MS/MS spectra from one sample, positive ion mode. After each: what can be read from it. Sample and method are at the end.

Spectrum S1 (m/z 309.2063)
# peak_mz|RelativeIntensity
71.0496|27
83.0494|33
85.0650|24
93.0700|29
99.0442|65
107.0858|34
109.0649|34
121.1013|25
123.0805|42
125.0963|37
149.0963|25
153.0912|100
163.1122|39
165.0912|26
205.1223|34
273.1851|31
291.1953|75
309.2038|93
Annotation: Not annotated. RT = 2.9 min

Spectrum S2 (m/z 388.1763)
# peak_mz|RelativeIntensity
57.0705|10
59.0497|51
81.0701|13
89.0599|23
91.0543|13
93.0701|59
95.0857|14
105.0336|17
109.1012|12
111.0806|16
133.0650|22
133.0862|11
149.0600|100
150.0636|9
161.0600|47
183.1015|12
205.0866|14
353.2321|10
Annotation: Likely formula C21H22O6 ([M+NH4]+, ion C21H26NO6+). (p = 0.96). RT = 3.7 min.
Fragment ions: m/z 205.0866 C12H13O3+ | m/z 183.1015 C10H15O3+ | m/z 161.0600 C10H9O2+ | m/z 149.0600 C9H9O2+ | m/z 133.0650 C9H9O+ | m/z 111.0806 C7H11O+ | m/z 109.1012 C8H13+ | m/z 105.0336 C7H5O+ | m/z 95.0857 C7H11+ | m/z 93.0701 C7H9+ | m/z 91.0543 C7H7+ | m/z 81.0701 C6H9+ | m/z 59.0497 C3H7O+ | m/z 57.0705 C4H9+

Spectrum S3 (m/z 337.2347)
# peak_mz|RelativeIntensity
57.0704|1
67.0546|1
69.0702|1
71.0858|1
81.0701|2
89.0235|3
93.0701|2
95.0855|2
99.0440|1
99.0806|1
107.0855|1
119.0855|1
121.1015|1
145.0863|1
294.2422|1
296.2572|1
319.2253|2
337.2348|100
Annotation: Likely formula C18H34O4 ([M+Na]+, ion C18H34NaO4+). (p = 0.95). RT = 3.7 min.
Fragment ions: m/z 337.2348 precursor | m/z 319.2253 C18H32NaO3+ (H2O lost) | m/z 145.0863 C7H13O3+ | m/z 121.1015 C9H13+ | m/z 119.0855 C9H11+ | m/z 107.0855 C8H11+ | m/z 99.0806 C6H11O+ | m/z 99.0440 C5H7O2+ | m/z 95.0855 C7H11+ | m/z 93.0701 C7H9+ | m/z 89.0235 C3H5O3+ | m/z 81.0701 C6H9+ | m/z 71.0858 C5H11+ | m/z 69.0702 C5H9+ | m/z 67.0546 C5H7+ | m/z 57.0704 C4H9+

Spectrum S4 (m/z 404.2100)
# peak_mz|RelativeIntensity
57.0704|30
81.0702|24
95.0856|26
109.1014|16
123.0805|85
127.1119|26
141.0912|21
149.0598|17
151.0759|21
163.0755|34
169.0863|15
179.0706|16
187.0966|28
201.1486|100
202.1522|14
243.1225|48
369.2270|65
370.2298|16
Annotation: Likely formula C22H26O6 ([M+NH4]+, ion C22H30NO6+). (p = 0.94). RT = 3.8 min.
Fragment ions: m/z 243.1225 C12H19O5+ | m/z 201.1486 C11H21O3+ | m/z 187.0966 C9H15O4+ | m/z 179.0706 C10H11O3+ | m/z 169.0863 C9H13O3+ | m/z 163.0755 C10H11O2+ | m/z 151.0759 C9H11O2+ | m/z 149.0598 C9H9O2+ | m/z 141.0912 C8H13O2+ | m/z 127.1119 C8H15O+ | m/z 123.0805 C8H11O+ | m/z 109.1014 C8H13+ | m/z 95.0856 C7H11+ | m/z 81.0702 C6H9+ | m/z 57.0704 C4H9+

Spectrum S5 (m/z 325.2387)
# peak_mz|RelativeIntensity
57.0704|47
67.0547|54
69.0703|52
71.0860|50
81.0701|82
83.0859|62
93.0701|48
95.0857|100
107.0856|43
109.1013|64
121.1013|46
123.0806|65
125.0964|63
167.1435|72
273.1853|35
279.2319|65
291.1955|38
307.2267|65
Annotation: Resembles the [M+H-H2O]+ spectrum of 8-hydroxy-8-(3-octyloxiran-2-yl)octanoic acid (CCCCCCCCC1OC1C(O)CCCCCCC(=O)O, m/z 297.2424); the precursor differs by +CO. That gives C19H33O4+. The scaffold is a hypothesis. RT = 4.0 min.
Fragment ions: m/z 307.2267 C19H31O3+ (H2O lost) | m/z 279.2319 C18H31O2+ (CH2O2 lost) | m/z 125.0964 C8H13O+ | m/z 123.0806 C8H11O+ | m/z 121.1013 C9H13+ | m/z 109.1013 C8H13+ | m/z 107.0856 C8H11+ | m/z 95.0857 C7H11+ | m/z 93.0701 C7H9+ | m/z 83.0859 C6H11+ | m/z 81.0701 C6H9+ | m/z 71.0860 C5H11+ | m/z 69.0703 C5H9+ | m/z 67.0547 C5H7+ | m/z 57.0704 C4H9+

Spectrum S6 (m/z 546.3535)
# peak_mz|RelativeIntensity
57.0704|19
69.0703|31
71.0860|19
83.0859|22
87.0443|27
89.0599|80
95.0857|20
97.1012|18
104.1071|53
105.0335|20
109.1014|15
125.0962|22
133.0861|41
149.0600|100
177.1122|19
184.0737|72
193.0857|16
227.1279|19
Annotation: lysophosphatidylcholine; LPC 20:3; C28H52NO7P; [M+H]+. The chain is known only by its carbons and double bonds. RT = 4.1 min.
Fragment ions: m/z 227.1279 C12H19O4+ | m/z 193.0857 C11H13O3+ | m/z 184.0737 C5H15NO4P+ | m/z 149.0600 C9H9O2+ | m/z 125.0962 C8H13O+ | m/z 109.1014 C8H13+ | m/z 105.0335 C7H5O+ | m/z 104.1071 C5H14NO+ | m/z 97.1012 C7H13+ | m/z 95.0857 C7H11+ | m/z 87.0443 C4H7O2+ | m/z 83.0859 C6H11+ | m/z 71.0860 C5H11+ | m/z 69.0703 C5H9+ | m/z 57.0704 C4H9+

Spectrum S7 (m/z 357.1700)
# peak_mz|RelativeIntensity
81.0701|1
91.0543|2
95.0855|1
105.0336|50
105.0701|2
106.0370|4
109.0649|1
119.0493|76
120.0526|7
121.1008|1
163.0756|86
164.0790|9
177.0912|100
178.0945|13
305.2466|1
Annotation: Likely formula C21H24O5 ([M+H]+, ion C21H25O5+). (p = 0.99). RT = 4.5 min.
Fragment ions: m/z 177.0912 C11H13O2+ | m/z 163.0756 C10H11O2+ | m/z 119.0493 C8H7O+ | m/z 105.0336 C7H5O+

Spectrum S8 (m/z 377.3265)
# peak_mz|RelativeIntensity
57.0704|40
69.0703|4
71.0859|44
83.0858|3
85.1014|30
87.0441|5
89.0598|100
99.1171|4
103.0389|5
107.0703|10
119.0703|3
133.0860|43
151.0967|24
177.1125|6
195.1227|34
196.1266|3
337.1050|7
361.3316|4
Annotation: Likely formula C21H44O5 ([M+H]+, ion C21H45O5+). (p = 0.95). RT = 4.9 min.
Possible structures for C21H44O5 [M+H]+ (probability): 2-[2-[2-(2-tridecoxyethoxy)ethoxy]ethoxy]ethanol, CCCCCCCCCCCCCOCCOCCOCCOCCO 43% | 2-[2-[2-[2-(11-methyldodecoxy)ethoxy]ethoxy]ethoxy]ethanol, CC(C)CCCCCCCCCCOCCOCCOCCOCCO 5% | something else 52%
Fragment ions: m/z 195.1227 C8H19O5+ | m/z 151.0967 C6H15O4+ | m/z 107.0703 C4H11O3+ | m/z 103.0389 C4H7O3+ | m/z 87.0441 C4H7O2+ | m/z 85.1014 C6H13+ | m/z 71.0859 C5H11+ | m/z 57.0704 C4H9+

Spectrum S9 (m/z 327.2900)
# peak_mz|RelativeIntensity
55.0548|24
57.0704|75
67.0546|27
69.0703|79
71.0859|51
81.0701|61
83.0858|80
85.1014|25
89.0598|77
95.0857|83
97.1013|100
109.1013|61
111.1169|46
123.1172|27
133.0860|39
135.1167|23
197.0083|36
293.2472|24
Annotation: Ion formula C20H39O3+; adduct and structure open. (p = 0.99). RT = 5.0 min.
Fragment ions: m/z 293.2472 C19H33O2+ (CH6O lost) | m/z 135.1167 C10H15+ | m/z 123.1172 C9H15+ | m/z 111.1169 C8H15+ | m/z 109.1013 C8H13+ | m/z 97.1013 C7H13+ | m/z 95.0857 C7H11+ | m/z 85.1014 C6H13+ | m/z 83.0858 C6H11+ | m/z 81.0701 C6H9+ | m/z 71.0859 C5H11+ | m/z 69.0703 C5H9+ | m/z 67.0546 C5H7+ | m/z 57.0704 C4H9+ | m/z 55.0548 C4H7+

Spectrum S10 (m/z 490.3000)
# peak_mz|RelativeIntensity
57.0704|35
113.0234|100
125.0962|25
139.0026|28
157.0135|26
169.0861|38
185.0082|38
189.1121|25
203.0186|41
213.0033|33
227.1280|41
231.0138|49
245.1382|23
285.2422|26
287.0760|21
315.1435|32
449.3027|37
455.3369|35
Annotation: Likely formula C24H40O9 ([M+NH4]+, ion C24H44NO9+). (p = 0.90). RT = 5.0 min.
Fragment ions: m/z 315.1435 C15H23O7+ | m/z 285.2422 C17H33O3+ | m/z 245.1382 C12H21O5+ | m/z 231.0138 C8H7O8+ | m/z 227.1280 C12H19O4+ | m/z 213.0033 C8H5O7+ | m/z 203.0186 C7H7O7+ | m/z 189.1121 C9H17O4+ | m/z 185.0082 C7H5O6+ | m/z 169.0861 C9H13O3+ | m/z 157.0135 C6H5O5+ | m/z 125.0962 C8H13O+ | m/z 113.0234 C5H5O3+ | m/z 57.0704 C4H9+

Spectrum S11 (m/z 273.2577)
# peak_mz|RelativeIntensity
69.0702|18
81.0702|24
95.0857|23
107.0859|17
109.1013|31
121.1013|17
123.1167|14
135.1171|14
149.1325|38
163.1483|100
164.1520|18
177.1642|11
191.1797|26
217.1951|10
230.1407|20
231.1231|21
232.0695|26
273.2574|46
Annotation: Ion formula C20H33+; adduct and structure open. (p = 1.00). RT = 5.3 min.
Fragment ions: m/z 273.2574 precursor | m/z 217.1951 C16H25+ (C4H8 lost) | m/z 191.1797 C14H23+ (C6H10 lost) | m/z 177.1642 C13H21+ (C7H12 lost) | m/z 163.1483 C12H19+ | m/z 149.1325 C11H17+ | m/z 135.1171 C10H15+ | m/z 123.1167 C9H15+ | m/z 121.1013 C9H13+ | m/z 109.1013 C8H13+ | m/z 107.0859 C8H11+ | m/z 95.0857 C7H11+ | m/z 81.0702 C6H9+ | m/z 69.0702 C5H9+

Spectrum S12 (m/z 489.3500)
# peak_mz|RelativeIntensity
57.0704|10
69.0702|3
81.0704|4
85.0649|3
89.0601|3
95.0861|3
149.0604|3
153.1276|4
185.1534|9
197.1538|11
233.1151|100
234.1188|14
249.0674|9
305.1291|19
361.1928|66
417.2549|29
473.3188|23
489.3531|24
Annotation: Not annotated. RT = 5.7 min

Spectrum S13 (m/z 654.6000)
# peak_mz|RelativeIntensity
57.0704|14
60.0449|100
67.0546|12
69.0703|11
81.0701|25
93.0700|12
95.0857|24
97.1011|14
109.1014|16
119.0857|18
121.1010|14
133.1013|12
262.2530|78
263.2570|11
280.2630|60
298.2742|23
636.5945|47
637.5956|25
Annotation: Likely formula C40H79NO5 ([M+H]+, ion C40H80NO5+). (p = 0.99). RT = 6.0 min.
Fragment ions: m/z 636.5945 C40H78NO4+ (H2O lost) | m/z 298.2742 C18H36NO2+ | m/z 280.2630 C18H34NO+ | m/z 262.2530 C18H32N+ | m/z 133.1013 C10H13+ | m/z 121.1010 C9H13+ | m/z 119.0857 C9H11+ | m/z 109.1014 C8H13+ | m/z 97.1011 C7H13+ | m/z 95.0857 C7H11+ | m/z 93.0700 C7H9+ | m/z 81.0701 C6H9+ | m/z 69.0703 C5H9+ | m/z 67.0546 C5H7+ | m/z 60.0449 C2H6NO+ | m/z 57.0704 C4H9+

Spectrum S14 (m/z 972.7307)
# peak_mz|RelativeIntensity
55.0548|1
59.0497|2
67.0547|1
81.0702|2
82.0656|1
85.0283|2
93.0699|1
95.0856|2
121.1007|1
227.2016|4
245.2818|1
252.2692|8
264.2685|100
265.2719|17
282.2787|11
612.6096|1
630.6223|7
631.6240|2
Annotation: Likely formula C54H101NO13 ([M+H]+, ion C54H102NO13+). (p = 0.97). RT = 6.2 min.
Fragment ions: m/z 630.6223 C42H80NO2+ | m/z 282.2787 C18H36NO+ | m/z 264.2685 C18H34N+ | m/z 252.2692 C17H34N+ | m/z 227.2016 C14H27O2+

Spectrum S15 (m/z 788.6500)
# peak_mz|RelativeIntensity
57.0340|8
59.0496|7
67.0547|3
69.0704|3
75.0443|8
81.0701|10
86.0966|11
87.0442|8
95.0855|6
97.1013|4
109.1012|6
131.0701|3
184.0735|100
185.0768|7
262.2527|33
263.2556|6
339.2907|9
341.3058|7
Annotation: ether phosphatidylcholine; PC O-37:1; C45H90NO7P; [M+H]+. RT = 6.2 min.
Fragment ions: m/z 341.3058 C21H41O3+ | m/z 339.2907 C21H39O3+ | m/z 262.2527 C18H32N+ | m/z 184.0735 C5H15NO4P+ | m/z 109.1012 C8H13+ | m/z 95.0855 C7H11+ | m/z 87.0442 C4H7O2+ | m/z 86.0966 C5H12N+ | m/z 81.0701 C6H9+ | m/z 75.0443 C3H7O2+ | m/z 59.0496 C3H7O+ | m/z 57.0340 C3H5O+

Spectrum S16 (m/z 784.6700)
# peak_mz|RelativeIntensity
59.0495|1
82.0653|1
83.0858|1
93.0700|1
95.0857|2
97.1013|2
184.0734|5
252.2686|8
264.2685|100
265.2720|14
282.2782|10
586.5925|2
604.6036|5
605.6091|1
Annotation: Fragments are those of a hexosylceramide. Mass fits HexCer 18:1;O2/22:0, C46H89NO8, as [M+H]+. Double-bond positions are not determined. RT = 6.3 min.
Fragment ions: m/z 604.6036 C40H78NO2+ | m/z 282.2782 C18H36NO+ | m/z 264.2685 C18H34N+ | m/z 252.2686 C17H34N+

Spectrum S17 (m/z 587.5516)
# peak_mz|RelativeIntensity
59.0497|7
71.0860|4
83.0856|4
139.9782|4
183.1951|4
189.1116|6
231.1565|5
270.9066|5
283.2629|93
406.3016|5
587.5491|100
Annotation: No confident match or formula. RT = 6.8 min

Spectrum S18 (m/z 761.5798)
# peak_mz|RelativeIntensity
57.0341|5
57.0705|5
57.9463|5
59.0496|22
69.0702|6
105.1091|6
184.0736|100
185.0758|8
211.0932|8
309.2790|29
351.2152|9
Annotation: Ion formula C41H82N2O8P+; adduct and structure open. (p = 0.97). RT = 7.0 min.
Fragment ions: m/z 309.2790 C20H37O2+ | m/z 184.0736 C5H15NO4P+ | m/z 69.0702 C5H9+ | m/z 59.0496 C3H7O+ | m/z 57.0705 C4H9+ | m/z 57.0341 C3H5O+

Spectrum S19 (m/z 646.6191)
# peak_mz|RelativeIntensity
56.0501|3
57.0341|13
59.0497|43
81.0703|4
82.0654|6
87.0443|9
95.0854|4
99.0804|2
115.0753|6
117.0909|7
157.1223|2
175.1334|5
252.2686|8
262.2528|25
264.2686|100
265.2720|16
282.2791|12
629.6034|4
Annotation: Likely formula C42H79NO3 ([M+H]+, ion C42H80NO3+). (p = 0.92). RT = 7.1 min.
Fragment ions: m/z 282.2791 C18H36NO+ | m/z 264.2686 C18H34N+ | m/z 262.2528 C18H32N+ | m/z 252.2686 C17H34N+ | m/z 175.1334 C9H19O3+ | m/z 117.0909 C6H13O2+ | m/z 115.0753 C6H11O2+ | m/z 87.0443 C4H7O2+ | m/z 82.0654 C5H8N+ | m/z 59.0497 C3H7O+ | m/z 57.0341 C3H5O+

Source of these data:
Species: Homo sapiens
MS platform: Q Exactive
Method: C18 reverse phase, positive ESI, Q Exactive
Extract: ethanol-water (9:1)
Material: feces
Time: day 4
Tags: SEED, untargeted metabolomics, fecal
Repository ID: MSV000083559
